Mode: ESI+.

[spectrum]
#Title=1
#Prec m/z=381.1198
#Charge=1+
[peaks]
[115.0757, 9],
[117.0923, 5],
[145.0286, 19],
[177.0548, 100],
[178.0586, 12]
Composition C18H21O9+; not identified further. Eluted at 3.2 min.
Peaks: m/z 115.0757 C6H11O2+; m/z 145.0286 C9H5O2+; m/z 177.0548 C10H9O3+

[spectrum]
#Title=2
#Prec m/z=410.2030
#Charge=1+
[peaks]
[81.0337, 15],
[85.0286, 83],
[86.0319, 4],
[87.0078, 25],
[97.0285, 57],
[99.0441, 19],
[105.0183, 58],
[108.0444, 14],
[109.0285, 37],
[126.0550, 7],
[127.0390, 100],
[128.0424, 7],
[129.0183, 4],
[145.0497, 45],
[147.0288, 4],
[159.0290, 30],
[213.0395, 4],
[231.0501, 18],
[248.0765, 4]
Likely formula C17H28O10 ([M+NH4]+, ion C17H32NO10+). Eluted at 3.4 min.
Peaks: m/z 81.0337 C5H5O+; m/z 85.0286 C4H5O2+; m/z 87.0078 C3H3O3+; m/z 97.0285 C5H5O2+; m/z 99.0441 C5H7O2+; m/z 105.0183 C3H5O4+; m/z 109.0285 C6H5O2+; m/z 127.0390 C6H7O3+; m/z 129.0183 C5H5O4+; m/z 145.0497 C6H9O4+; m/z 147.0288 C5H7O5+; m/z 159.0290 C6H7O5+; m/z 213.0395 C9H9O6+; m/z 248.0765 C9H14NO7+
Chance of each structure for C17H28O10 [M+NH4]+: CCCCCCCC(=O)OC1OC(COC(=O)CC(=O)O)C(O)C(O)C1O (in silico): 0.19; other: 0.81

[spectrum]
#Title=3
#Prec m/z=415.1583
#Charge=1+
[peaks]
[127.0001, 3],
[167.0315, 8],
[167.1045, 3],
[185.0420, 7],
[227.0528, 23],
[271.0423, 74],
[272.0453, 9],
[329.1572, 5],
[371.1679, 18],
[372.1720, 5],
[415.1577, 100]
Likely formula C17H28O10 ([M+Na]+, ion C17H28NaO10+). Eluted at 3.4 min.
Peaks: m/z 127.0001 C3H4NaO4+; m/z 167.0315 C6H8NaO4+; m/z 167.1045 C8H16NaO2+; m/z 185.0420 C6H10NaO5+; m/z 227.0528 C8H12NaO6+; m/z 271.0423 C9H12NaO8+; m/z 329.1572 C14H26NaO7+ loss of C3H2O3; m/z 371.1679 C16H28NaO8+ loss of CO2; m/z 415.1577 C17H28NaO10+ (precursor)
Chance of each structure for C17H28O10 [M+Na]+: CCCCCCCC(=O)OC1OC(COC(=O)CC(=O)O)C(O)C(O)C1O (in silico): 0.19; other: 0.81

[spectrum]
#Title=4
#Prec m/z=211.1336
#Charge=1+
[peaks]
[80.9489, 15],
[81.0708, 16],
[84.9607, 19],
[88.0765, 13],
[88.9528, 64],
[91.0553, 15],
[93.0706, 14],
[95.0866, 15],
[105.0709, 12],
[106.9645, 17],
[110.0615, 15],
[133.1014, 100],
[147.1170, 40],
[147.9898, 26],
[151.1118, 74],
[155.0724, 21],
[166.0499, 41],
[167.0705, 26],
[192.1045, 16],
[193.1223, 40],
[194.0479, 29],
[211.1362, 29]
Likely formula C12H18O3 ([M+H]+, ion C12H19O3+). Eluted at 3.5 min.
Peaks: m/z 81.0708 C6H9+; m/z 93.0706 C7H9+; m/z 105.0709 C8H9+; m/z 133.1014 C10H13+ loss of C2H6O3; m/z 147.1170 C11H15+ loss of CH2O2 + H2O; m/z 151.1118 C10H15O+ loss of C2H4O2; m/z 167.0705 C9H11O3+ loss of C3H8; m/z 193.1223 C12H17O2+ loss of H2O
Chance of each structure for C12H18O3 [M+H]+: Jasmonic acid, CCC=CCC1C(=O)CCC1CC(=O)O: 0.15; other: 0.85

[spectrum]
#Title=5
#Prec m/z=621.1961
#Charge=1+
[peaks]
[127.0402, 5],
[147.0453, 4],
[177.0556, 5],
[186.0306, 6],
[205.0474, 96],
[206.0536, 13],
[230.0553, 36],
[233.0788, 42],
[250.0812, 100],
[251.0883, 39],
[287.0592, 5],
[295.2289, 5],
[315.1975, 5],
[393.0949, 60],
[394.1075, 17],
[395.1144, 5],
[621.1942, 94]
Likely formula C31H34O12 ([M+Na]+, ion C31H34NaO12+). Eluted at 3.6 min.
Peaks: m/z 177.0556 C10H9O3+; m/z 205.0474 C9H10NaO4+; m/z 230.0553 C11H11NaO4+•; m/z 233.0788 C11H14NaO4+; m/z 250.0812 C11H15NaO5+•; m/z 251.0883 C11H16NaO5+; m/z 393.0949 C20H18NaO7+; m/z 621.1942 C31H34NaO12+ (precursor)
Chance of each structure for C31H34O12 [M+Na]+: COc1cc(C(O)C(CO)Oc2c(OC)cc(C3Oc4c(O)cc(C=CC=O)cc4C3CO)cc2OC)cc(OC)c1O (in silico): 0.12; COc1cc(C(O)C(CO)Oc2c(OC)cc(C3Oc4c(OC)cc(C=CC(=O)O)cc4C3CO)cc2OC)ccc1O (in silico): 0.03; other: 0.85

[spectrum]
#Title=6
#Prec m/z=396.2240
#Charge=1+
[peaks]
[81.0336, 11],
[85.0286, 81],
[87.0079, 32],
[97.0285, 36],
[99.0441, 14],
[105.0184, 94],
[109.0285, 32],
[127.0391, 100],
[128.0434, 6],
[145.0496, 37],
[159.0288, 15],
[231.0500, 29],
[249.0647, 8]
Likely formula C17H30O9 ([M+NH4]+, ion C17H34NO9+). Likely class: Fatty Acyls. Eluted at 3.6 min.
Peaks: m/z 81.0336 C5H5O+; m/z 85.0286 C4H5O2+; m/z 87.0079 C3H3O3+; m/z 97.0285 C5H5O2+; m/z 99.0441 C5H7O2+; m/z 105.0184 C3H5O4+; m/z 109.0285 C6H5O2+; m/z 127.0391 C6H7O3+; m/z 145.0496 C6H9O4+; m/z 159.0288 C6H7O5+
Chance of each structure for C17H30O9 [M+NH4]+: CCCCCCCCOC1OC(COC(=O)CC(=O)O)C(O)C(O)C1O (in silico): 0.17; other: 0.83

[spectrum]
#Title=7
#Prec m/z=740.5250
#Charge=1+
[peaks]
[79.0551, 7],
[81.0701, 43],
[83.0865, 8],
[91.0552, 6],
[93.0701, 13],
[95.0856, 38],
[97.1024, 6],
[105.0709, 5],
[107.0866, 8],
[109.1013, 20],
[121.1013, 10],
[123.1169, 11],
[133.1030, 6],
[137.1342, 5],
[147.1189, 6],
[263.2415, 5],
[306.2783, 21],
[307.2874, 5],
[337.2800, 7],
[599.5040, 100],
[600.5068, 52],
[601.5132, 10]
phosphatidylethanolamine; PE 36:4; C41H74NO8P; [M+H]+. Eluted at 3.6 min.
Peaks: m/z 79.0551 C6H7+; m/z 81.0701 C6H9+; m/z 83.0865 C6H11+; m/z 91.0552 C7H7+; m/z 93.0701 C7H9+; m/z 95.0856 C7H11+; m/z 105.0709 C8H9+; m/z 107.0866 C8H11+; m/z 109.1013 C8H13+; m/z 121.1013 C9H13+; m/z 123.1169 C9H15+; m/z 306.2783 C20H36NO+; m/z 599.5040 C39H67O4+

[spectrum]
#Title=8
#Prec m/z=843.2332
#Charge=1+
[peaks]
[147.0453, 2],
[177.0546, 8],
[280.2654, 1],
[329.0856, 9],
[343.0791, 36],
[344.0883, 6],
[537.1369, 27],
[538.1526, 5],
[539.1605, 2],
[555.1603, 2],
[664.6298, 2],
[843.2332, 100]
Smiglaside C (Not validated), COc1cc(C=CC(=O)OCC2OC(CO)(OC3OC(COC(C)=O)C(OC(C)=O)C(O)C3OC(C)=O)C(OC(=O)C=Cc3ccc(O)c(OC)c3)C2O)ccc1O or a close isomer (C38H44O20, [M+Na]+). Eluted at 3.7 min.
Peaks: m/z 177.0546 C10H9O3+; m/z 343.0791 C16H16NaO7+; m/z 555.1603 C30H28NaO9+; m/z 843.2332 C38H44NaO20+ (precursor)
Chance of each structure for C38H44O20 [M+Na]+: Smiglaside C (Not validated), COc1cc(C=CC(=O)OCC2OC(CO)(OC3OC(COC(C)=O)C(OC(C)=O)C(O)C3OC(C)=O)C(OC(=O)C=Cc3ccc(O)c(OC)c3)C2O)ccc1O: 0.42; COc1cc(C=CC(=O)OCC2OC(COC(C)=O)(OC3OC(COC(C)=O)C(O)C(O)C3OC(C)=O)C(OC(=O)C=Cc3ccc(O)c(OC)c3)C2O)ccc1O: 0.04; other: 0.54

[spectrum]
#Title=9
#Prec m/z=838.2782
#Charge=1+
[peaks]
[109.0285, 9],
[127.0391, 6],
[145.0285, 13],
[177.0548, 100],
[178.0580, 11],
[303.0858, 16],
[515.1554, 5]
Smiglaside C (Not validated), COc1cc(C=CC(=O)OCC2OC(CO)(OC3OC(COC(C)=O)C(OC(C)=O)C(O)C3OC(C)=O)C(OC(=O)C=Cc3ccc(O)c(OC)c3)C2O)ccc1O or a close isomer (C38H44O20, [M+NH4]+). Eluted at 3.7 min.
Peaks: m/z 109.0285 C6H5O2+; m/z 127.0391 C6H7O3+; m/z 145.0285 C9H5O2+; m/z 177.0548 C10H9O3+; m/z 303.0858 C16H15O6+; m/z 515.1554 C26H27O11+
Chance of each structure for C38H44O20 [M+NH4]+: Smiglaside C (Not validated), COc1cc(C=CC(=O)OCC2OC(CO)(OC3OC(COC(C)=O)C(OC(C)=O)C(O)C3OC(C)=O)C(OC(=O)C=Cc3ccc(O)c(OC)c3)C2O)ccc1O: 0.35; COc1cc(C=CC(=O)OCC2OC(COC(C)=O)(OC3OC(COC(C)=O)C(O)C(O)C3O)C(OC(=O)C=Cc3ccc(O)c(OC)c3)C2OC(C)=O)ccc1O: 0.03; other: 0.62

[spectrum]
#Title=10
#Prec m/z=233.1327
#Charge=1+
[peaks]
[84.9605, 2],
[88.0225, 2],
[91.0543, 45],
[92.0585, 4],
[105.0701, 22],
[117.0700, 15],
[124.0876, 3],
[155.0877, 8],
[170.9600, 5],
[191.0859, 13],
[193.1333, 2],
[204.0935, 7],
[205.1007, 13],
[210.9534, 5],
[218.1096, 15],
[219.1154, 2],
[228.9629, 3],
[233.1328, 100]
Composition C18H17+; not identified further. Eluted at 3.8 min.
Peaks: m/z 91.0543 C7H7+; m/z 105.0701 C8H9+; m/z 117.0700 C9H9+; m/z 191.0859 C15H11+ loss of C3H6; m/z 204.0935 C16H12+•; m/z 205.1007 C16H13+ loss of C2H4; m/z 218.1096 C17H14+•; m/z 233.1328 C18H17+ (precursor)
Chance of each structure: C=CC=C1c2ccccc2CCc2ccccc21 as [M+H]+: 0.11; OCCC=C1c2ccccc2CCc2ccccc21 as [M+H-H2O]+: 0.03; other: 0.86

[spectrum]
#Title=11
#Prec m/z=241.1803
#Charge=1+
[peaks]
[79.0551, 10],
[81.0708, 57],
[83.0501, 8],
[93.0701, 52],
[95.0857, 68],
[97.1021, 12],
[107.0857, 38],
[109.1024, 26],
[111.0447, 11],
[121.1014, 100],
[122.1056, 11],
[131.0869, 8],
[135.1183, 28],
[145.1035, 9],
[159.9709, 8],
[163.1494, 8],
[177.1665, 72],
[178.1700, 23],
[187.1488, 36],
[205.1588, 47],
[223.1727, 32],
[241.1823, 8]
Composition C14H25O3+; not identified further. Eluted at 3.8 min.
Peaks: m/z 79.0551 C6H7+; m/z 81.0708 C6H9+; m/z 83.0501 C5H7O+; m/z 93.0701 C7H9+; m/z 95.0857 C7H11+; m/z 97.1021 C7H13+; m/z 107.0857 C8H11+; m/z 111.0447 C6H7O2+; m/z 121.1014 C9H13+; m/z 187.1488 C14H19+ loss of 3 H2O; m/z 205.1588 C14H21O+ loss of 2 H2O; m/z 241.1823 C14H25O3+ (precursor)

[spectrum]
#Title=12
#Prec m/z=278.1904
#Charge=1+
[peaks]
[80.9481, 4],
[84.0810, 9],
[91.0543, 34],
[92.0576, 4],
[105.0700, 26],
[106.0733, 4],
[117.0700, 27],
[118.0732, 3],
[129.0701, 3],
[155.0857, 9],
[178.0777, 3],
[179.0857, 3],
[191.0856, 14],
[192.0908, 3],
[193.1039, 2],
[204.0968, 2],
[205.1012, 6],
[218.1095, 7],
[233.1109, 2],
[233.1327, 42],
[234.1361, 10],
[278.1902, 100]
Composition C20H24N+; not identified further. Likely class: Dibenzocycloheptenes. Eluted at 3.9 min.
Peaks: m/z 84.0810 C5H10N+; m/z 91.0543 C7H7+; m/z 105.0700 C8H9+; m/z 117.0700 C9H9+; m/z 129.0701 C10H9+; m/z 155.0857 C12H11+; m/z 179.0857 C14H11+ loss of C6H13N; m/z 191.0856 C15H11+ loss of C5H13N; m/z 205.1012 C16H13+ loss of C4H11N; m/z 218.1095 C17H14+•; m/z 233.1327 C18H17+ loss of C2H7N; m/z 278.1902 C20H24N+ (precursor)

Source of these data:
Organism or sample type: Zea mays with Bacillus subtilis
Acquired on: Q-Exactive
Preparation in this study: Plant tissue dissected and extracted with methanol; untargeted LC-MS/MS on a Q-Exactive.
Treatment: Bacillus subtilis inoculation
Material: corn plant tissue
Extract: methanol
Project: Corn-Bacillus Interaction V
